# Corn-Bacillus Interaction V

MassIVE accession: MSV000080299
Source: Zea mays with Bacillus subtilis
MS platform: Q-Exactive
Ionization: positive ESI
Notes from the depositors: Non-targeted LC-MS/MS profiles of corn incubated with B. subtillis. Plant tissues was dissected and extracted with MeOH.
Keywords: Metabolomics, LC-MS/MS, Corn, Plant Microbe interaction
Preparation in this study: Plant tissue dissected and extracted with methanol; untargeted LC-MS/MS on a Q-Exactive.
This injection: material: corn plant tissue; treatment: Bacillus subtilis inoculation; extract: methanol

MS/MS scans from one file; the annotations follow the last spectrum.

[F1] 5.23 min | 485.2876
449.265 6 C22H42O7P+
315.279 2
314.276 25
313.273 100 C19H37O3+
313.238 4
313.223 3
239.237 2 C16H31O+
173.021 2 C3H10O6P+
155.010 12 C3H8O5P+
133.061 11
123.117 2
109.101 5 C8H13+
98.984 8
97.101 3
95.086 8
87.055 3
85.101 5
83.086 3
81.070 5
[F2] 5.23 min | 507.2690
507.268 94 C22H45NaO9P+ (precursor)
489.266 5
415.229 16
395.088 3
323.088 3
314.280 11
313.273 56 C19H37O3+
291.978 3
269.042 6
196.007 3
195.003 100 C3H9NaO6P+
176.992 49 C3H7NaO5P+
158.966 7
95.086 11 C7H11+
90.977 12
83.086 4
81.070 3
[F3] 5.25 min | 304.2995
304.299 100 C21H38N+ (precursor)
213.244 5
212.237 24 C14H30N+
92.058 4
91.054 51 C7H7+
90.977 9
[F4] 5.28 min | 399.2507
399.254 4 C18H40O7P+ (precursor)
300.169 7
299.161 33 C12H28O6P+
294.246 2
271.159 2
243.103 4
237.225 9
200.076 10
199.073 100 C6H16O5P+
173.023 7
143.010 17 C2H8O5P+
128.954 3
125.001 4
121.066 2
111.045 2
101.096 31 C6H13O+
101.061 2
98.984 53 H4O4P+
83.086 28 C6H11+
[F5] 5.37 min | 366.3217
350.305 8
349.295 26 C19H41O5+
196.129 8
195.123 59 C8H19O5+
177.112 11
162.999 2
151.098 9
133.086 49
107.072 7
100.076 3
90.064 5
89.060 100
85.101 14 C6H13+
[F6] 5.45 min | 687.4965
577.514 15
576.507 50
575.503 100 C37H67O4+
447.354 6
421.189 5
313.273 8 C19H37O3+
263.241 5
245.229 2
239.241 6
169.026 15 C4H10O5P+
161.135 4
149.134 2
147.118 2
137.134 5
135.118 3
133.103 4
123.117 14 C9H15+
121.101 7 C9H13+
119.087 2
113.001 6
109.101 23 C8H13+
107.087 5
104.993 2
97.101 9 C7H13+
96.090 4
95.086 49 C7H11+
93.070 7 C7H9+
91.055 5 C7H7+
85.101 14 C6H13+
83.086 15 C6H11+
81.070 40 C6H9+
79.055 6 C6H7+
[F7] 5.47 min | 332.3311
332.331 100 C23H42N+ (precursor)
241.272 6
240.269 28 C16H34N+
129.988 3
92.058 4
91.054 48 C7H7+
89.060 1
[F8] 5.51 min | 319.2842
184.889 29
151.097 33 C6H15O4+
133.086 15
109.102 2
107.071 4 C4H11O3+
95.086 2
90.064 6
89.060 100
85.101 18 C6H13+
[F9] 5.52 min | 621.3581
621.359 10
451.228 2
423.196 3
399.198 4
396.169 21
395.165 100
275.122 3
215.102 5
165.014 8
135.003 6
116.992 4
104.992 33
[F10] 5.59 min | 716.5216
604.544 2
603.533 13
602.527 2
601.530 7 C36H74O4P+
589.521 23 C38H69O4+
577.515 14
576.508 50
575.503 100 C37H67O4+
461.202 4
447.351 2
337.279 3
306.284 3
263.239 3
239.241 6
161.134 2
149.134 2
137.134 6
135.118 3
133.102 5 C10H13+
123.117 12 C9H15+
121.103 8
119.087 6
111.118 3
109.101 33 C8H13+
107.087 7 C8H11+
97.101 16 C7H13+
97.066 2
96.089 3
95.086 48 C7H11+
93.070 12 C7H9+
89.061 9
85.101 12 C6H13+
83.086 16 C6H11+
81.070 43 C6H9+
79.055 8 C6H7+
[F11] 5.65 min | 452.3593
447.353 5
408.345 4
407.338 26 C22H47O6+
313.277 4
311.261 3
257.250 3
239.149 43 C10H23O6+
195.124 3
177.115 12 C11H15NO+•
169.029 2
163.134 4
155.072 3
145.124 3
134.091 2
133.086 68 C6H13O3+
111.118 2
107.071 3
101.072 4
97.102 3
90.064 4
89.060 100 C4H9O2+
87.045 3
86.097 2
85.101 16 C6H13+
83.086 3
[F12] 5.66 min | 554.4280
554.436 15
510.520 4
509.505 4
509.413 5
447.353 6
355.202 5
355.073 5
327.202 39 C14H31O8+
313.184 12
283.287 3
283.178 5
282.283 16
254.251 7
253.266 5
243.120 3
183.213 3
177.112 25 C8H17O4+
159.940 3
134.091 3
133.086 82 C6H13O3+
127.149 3
119.086 4
117.092 6 C6H13O2+
103.040 3
91.058 4
89.060 100 C4H9O2+
87.044 9 C4H7O2+
85.101 21 C6H13+
81.071 2

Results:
F1 (485.2876): C22H45O9P, [M+H]+: LPG 16:0 or an isomer (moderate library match).
F2 (507.2690): Lipid LPG 16:0 (C22H45O9P, [M+Na]+); chains and positions are not fixed. Confidence 0.91.
F3 (304.2995): Benzododecinium, CCCCCCCCCCCC[N+](C)(C)Cc1ccccc1 or a close isomer (C21H38N, [M]+). Likely class: Benzene and substituted derivatives. Confidence 0.92.
Structure candidates for C21H38N [M]+, most likely first: Benzododecinium, CCCCCCCCCCCC[N+](C)(C)Cc1ccccc1 (0.92); none of these (0.08)
F4 (399.2507): C18H39O7P, [M+H]+: Tri(butoxyethyl)phosphate or an isomer (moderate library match). CCCCOCCOP(=O)(OCCOCCCC)OCCOCCCC
F5 (366.3217): Ion C19H44NO5+, likely [M+NH4]+ of C19H40O5; structure open.
Structure candidates for C19H40O5 [M+NH4]+, most likely first: 2-[2-[2-(2-undecoxyethoxy)ethoxy]ethoxy]ethanol, CCCCCCCCCCCOCCOCCOCCOCCO (0.49); none of these (0.51)
F6 (687.4965): Ion C38H72O8P+, likely [M+H]+ of C38H71O8P; structure open.
Structure candidates for C38H71O8P [M+H]+, most likely first: CCCCCC=CCC=CCCCCCCCC(=O)OC(COC(=O)CCCCCCCCCCCCCCC)COP(=O)(O)OC (0.30); CCCCCC=CCC=CCCCCCCCC(=O)OCC(COP(=O)(O)OC)OC(=O)CCCCCCCCCCCCCCC (in silico) (0.05); none of these (0.65)
F7 (332.3311): Benzyl-dimethyl-tetradecylammonium, CCCCCCCCCCCCCC[N+](C)(C)Cc1ccccc1 or a close isomer (C23H42N, [M]+). Confidence 0.94.
Structure candidates for C23H42N [M]+, most likely first: Benzyl-dimethyl-tetradecylammonium, CCCCCCCCCCCCCC[N+](C)(C)Cc1ccccc1 (0.94); none of these (0.06)
F8 (319.2842): Tentative: Triethylene Glycol Monododecyl Ether (C18H38O4, [M+H]+), C(CCCCCCCCCC)COCCOCCOCCO, or a close isomer. Chain isomers are possible.
F9 (621.3581): No annotation.
F10 (716.5216): [M+H]+ of PE 34:2, C39H74NO8P (rule-based lipid annotation).
F11 (452.3593): Ion C23H50NO7+, likely [M+NH4]+ of C23H46O7; structure open. Confidence 0.93.
Structure candidates for C23H46O7 [M+NH4]+, most likely first: C=CCCCCCCCCCOCCOCCOCCOCCOCCOCCO (0.08); CCCCCCCCCCCCOCCOCCOCCOCCOCCOC=O (in silico) (0.08); none of these (0.84)
F12 (554.4280): Ion C28H60NO9+, likely [M+NH4]+ of C28H56O9; structure open.
Structure candidates for C28H56O9 [M+NH4]+, most likely first: CCCCCCCCCCCCCOCCOCCOCCOCCOCCOCCOCCOC=O (in silico) (0.14); none of these (0.86)
